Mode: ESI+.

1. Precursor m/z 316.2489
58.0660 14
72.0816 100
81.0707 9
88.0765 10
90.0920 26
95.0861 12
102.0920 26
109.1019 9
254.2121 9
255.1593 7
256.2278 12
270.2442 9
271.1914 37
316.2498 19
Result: The ion is C17H34NO4+. It comes off at 199 s.
Peak formulas, by exact mass: m/z 58.0660 C3H8N+; m/z 72.0816 C4H10N+; m/z 81.0707 C6H9+; m/z 88.0765 C4H10NO+; m/z 90.0920 C4H12NO+; m/z 95.0861 C7H11+; m/z 102.0920 C5H12NO+; m/z 109.1019 C8H13+; m/z 254.2121 C15H28NO2+; m/z 256.2278 C15H30NO2+; m/z 270.2442 C16H32NO2+; m/z 271.1914 C15H27O4+; m/z 316.2498 C17H34NO4+ precursor

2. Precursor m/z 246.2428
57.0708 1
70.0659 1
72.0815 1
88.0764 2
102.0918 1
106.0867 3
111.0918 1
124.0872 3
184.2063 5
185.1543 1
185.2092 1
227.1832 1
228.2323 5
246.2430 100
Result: The ion is C14H32NO2+. It comes off at 208 s.
Possible structures (probability): 2-[decyl(2-hydroxyethyl)amino]ethanol, CCCCCCCCCCN(CCO)CCO as [M+H]+ (0.45); Myristic acid, CCCCCCCCCCCCCC(=O)O as [M+NH4]+ (0.07); something else (0.48)
Peak formulas, by exact mass: m/z 57.0708 C4H9+; m/z 70.0659 C4H8N+; m/z 72.0815 C4H10N+; m/z 88.0764 C4H10NO+; m/z 102.0918 C5H12NO+; m/z 106.0867 C4H12NO2+; m/z 184.2063 C12H26N+; m/z 228.2323 C14H30NO+; m/z 246.2430 C14H32NO2+ precursor

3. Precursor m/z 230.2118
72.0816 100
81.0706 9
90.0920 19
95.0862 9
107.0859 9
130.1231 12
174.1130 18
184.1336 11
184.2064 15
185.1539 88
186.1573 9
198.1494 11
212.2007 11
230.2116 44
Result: C13H28NO2+; most likely C13H27NO2 as [M+H]+. No structure assigned. It comes off at 211 s.
Peak formulas, by exact mass: m/z 72.0816 C4H10N+; m/z 81.0706 C6H9+; m/z 90.0920 C4H12NO+; m/z 95.0862 C7H11+; m/z 107.0859 C8H11+; m/z 130.1231 C7H16NO+; m/z 184.2064 C12H26N+; m/z 185.1539 C11H21O2+; m/z 212.2007 C13H26NO+; m/z 230.2116 C13H28NO2+ precursor

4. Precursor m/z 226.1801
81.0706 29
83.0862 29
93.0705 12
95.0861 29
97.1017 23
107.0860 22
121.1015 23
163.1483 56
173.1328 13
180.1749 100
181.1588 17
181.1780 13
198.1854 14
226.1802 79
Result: The ion is C13H24NO2+. It comes off at 207 s.
Possible structures (probability): 13-amino-13-oxotridecanoic acid, NC(=O)CCCCCCCCCCCC(=O)O as [M+H-H2O]+ (in silico) (0.09); azacyclotetradecane-2,14-dione, O=C1CCCCCCCCCCCC(=O)N1 as [M+H]+ (0.03); 12-(methylamino)-12-oxododecanoic acid, CNC(=O)CCCCCCCCCCC(=O)O as [M+H-H2O]+ (0.03); something else (0.85)
Peak formulas, by exact mass: m/z 81.0706 C6H9+; m/z 83.0862 C6H11+; m/z 93.0705 C7H9+; m/z 95.0861 C7H11+; m/z 97.1017 C7H13+; m/z 107.0860 C8H11+; m/z 121.1015 C9H13+; m/z 163.1483 C12H19+; m/z 173.1328 C13H17+; m/z 180.1749 C12H22N+; m/z 181.1588 C12H21O+; m/z 198.1854 C12H24NO+; m/z 226.1802 C13H24NO2+ precursor

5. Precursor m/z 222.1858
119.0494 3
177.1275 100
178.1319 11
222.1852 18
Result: The ion is C14H24NO+. It comes off at 195 s.
Peak formulas, by exact mass: m/z 177.1275 C12H17O+; m/z 222.1852 C14H24NO+ precursor

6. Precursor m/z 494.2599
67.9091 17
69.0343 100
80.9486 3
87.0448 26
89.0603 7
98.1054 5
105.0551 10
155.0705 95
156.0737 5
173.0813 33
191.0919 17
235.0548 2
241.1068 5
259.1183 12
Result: C22H40NO11+; most likely C22H36O11 as [M+NH4]+. No structure assigned. Likely class: Carboxylic acids and derivatives. It comes off at 208 s.
Possible structures for C22H36O11 [M+NH4]+ (probability): CCOC(=O)CC(C)OC(=O)CC(C)OC(=O)CC(C)OC(=O)CC(C)OC(=O)CC(C)O (in silico) (0.19); something else (0.81)
Peak formulas, by exact mass: m/z 69.0343 C4H5O+; m/z 87.0448 C4H7O2+; m/z 89.0603 C4H9O2+; m/z 105.0551 C4H9O3+; m/z 155.0705 C8H11O3+; m/z 173.0813 C8H13O4+; m/z 191.0919 C8H15O5+; m/z 241.1068 C12H17O5+; m/z 259.1183 C12H19O6+

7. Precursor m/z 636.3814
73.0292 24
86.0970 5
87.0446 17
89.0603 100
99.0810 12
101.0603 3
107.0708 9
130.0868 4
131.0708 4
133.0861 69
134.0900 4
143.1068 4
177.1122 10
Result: C27H58NO15+; most likely C27H54O15 as [M+NH4]+. No structure assigned. Likely class: Carboxylic acids and derivatives. It comes off at 182 s.
Possible structures for C27H54O15 [M+NH4]+ (probability): O=C(O)CCOCCOCCOCCOCCOCCOCCOCCOCCOCCOCCOCCOCCO (0.16); O=COCCOCCOCCOCCOCCOCCOCCOCCOCCOCCOCCOCCOCCO (in silico) (0.11); COC(=O)COCCOCCOCCOCCOCCOCCOCCOCCOCCOCCOCCOCCO (0.07); something else (0.66)
Peak formulas, by exact mass: m/z 73.0292 C3H5O2+; m/z 87.0446 C4H7O2+; m/z 89.0603 C4H9O2+; m/z 99.0810 C6H11O+; m/z 107.0708 C4H11O3+; m/z 133.0861 C6H13O3+; m/z 143.1068 C8H15O2+; m/z 177.1122 C8H17O4+

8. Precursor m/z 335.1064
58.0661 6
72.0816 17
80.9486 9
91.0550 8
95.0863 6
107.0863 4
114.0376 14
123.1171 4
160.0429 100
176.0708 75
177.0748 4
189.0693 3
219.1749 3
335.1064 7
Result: Level 3: C16H18N2O4S | [M+H]+ | Penicillin G or isomer | CC1(C)SC2C(NC(=O)Cc3ccccc3)C(=O)N2C1C(=O)O. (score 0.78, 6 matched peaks). It comes off at 206 s.
Peak formulas, by exact mass: m/z 91.0550 C7H7+; m/z 114.0376 C5H8NS+; m/z 160.0429 C6H10NO2S+; m/z 176.0708 C10H10NO2+; m/z 189.0693 C7H13N2O2S+; m/z 335.1064 C16H19N2O4S+ precursor

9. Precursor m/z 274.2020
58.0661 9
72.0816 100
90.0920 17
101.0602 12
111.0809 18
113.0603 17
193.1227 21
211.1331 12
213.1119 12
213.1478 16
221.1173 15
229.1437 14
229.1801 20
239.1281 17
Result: Ion formula probably C14H28NO4+. It comes off at 188 s.
Peak formulas, by exact mass: m/z 58.0661 C3H8N+; m/z 72.0816 C4H10N+; m/z 90.0920 C4H12NO+; m/z 101.0602 C5H9O2+; m/z 111.0809 C7H11O+; m/z 113.0603 C6H9O2+; m/z 193.1227 C12H17O2+; m/z 211.1331 C12H19O3+; m/z 229.1437 C12H21O4+; m/z 229.1801 C13H25O3+

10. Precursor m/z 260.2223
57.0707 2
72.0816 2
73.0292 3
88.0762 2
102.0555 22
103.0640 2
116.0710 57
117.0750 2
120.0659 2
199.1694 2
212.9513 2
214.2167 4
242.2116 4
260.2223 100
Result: C14H30NO3+; most likely C14H29NO3 as [M+H]+. No structure assigned. It comes off at 210 s.
Peak formulas, by exact mass: m/z 73.0292 C3H5O2+; m/z 102.0555 C4H8NO2+; m/z 116.0710 C5H10NO2+; m/z 199.1694 C12H23O2+; m/z 214.2167 C13H28NO+; m/z 242.2116 C14H28NO2+; m/z 260.2223 C14H30NO3+ precursor

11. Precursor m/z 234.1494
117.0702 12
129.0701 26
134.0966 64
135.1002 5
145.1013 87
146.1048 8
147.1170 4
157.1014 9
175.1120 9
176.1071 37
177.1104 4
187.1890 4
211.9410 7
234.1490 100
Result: The ion is C14H20NO2+. It comes off at 189 s.
Peak formulas, by exact mass: m/z 117.0702 C9H9+; m/z 129.0701 C10H9+; m/z 134.0966 C9H12N+; m/z 145.1013 C11H13+; m/z 147.1170 C11H15+; m/z 157.1014 C12H13+; m/z 175.1120 C12H15O+; m/z 176.1071 C11H14NO+; m/z 234.1490 C14H20NO2+ precursor

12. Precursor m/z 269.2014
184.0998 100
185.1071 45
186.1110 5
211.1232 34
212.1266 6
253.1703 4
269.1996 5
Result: Neutral formula C18H24N2 ([M+H]+); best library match 6PPD, SMILES CC(C)CC(C)Nc1ccc(Nc2ccccc2)cc1. Could also be N-(4-Methylpentan-2-yl)-N-phenylbenzene-1,4-diamine (CC(C)CC(C)N(c1ccccc1)c1ccc(N)cc1). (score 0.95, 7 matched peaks). It comes off at 212 s.
Peak formulas, by exact mass: m/z 184.0998 C12H12N2+•; m/z 185.1071 C12H13N2+; m/z 211.1232 C14H15N2+; m/z 253.1703 C17H21N2+; m/z 269.1996 C18H25N2+ precursor

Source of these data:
Sample origin: Mus musculus
Acquired on: Q Exactive Plus
Study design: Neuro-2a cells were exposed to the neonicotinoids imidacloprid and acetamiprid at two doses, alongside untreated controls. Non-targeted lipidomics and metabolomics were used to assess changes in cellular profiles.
Material: cells
Treatment: acetamiprid
Strain: Neuro-2a
Dataset: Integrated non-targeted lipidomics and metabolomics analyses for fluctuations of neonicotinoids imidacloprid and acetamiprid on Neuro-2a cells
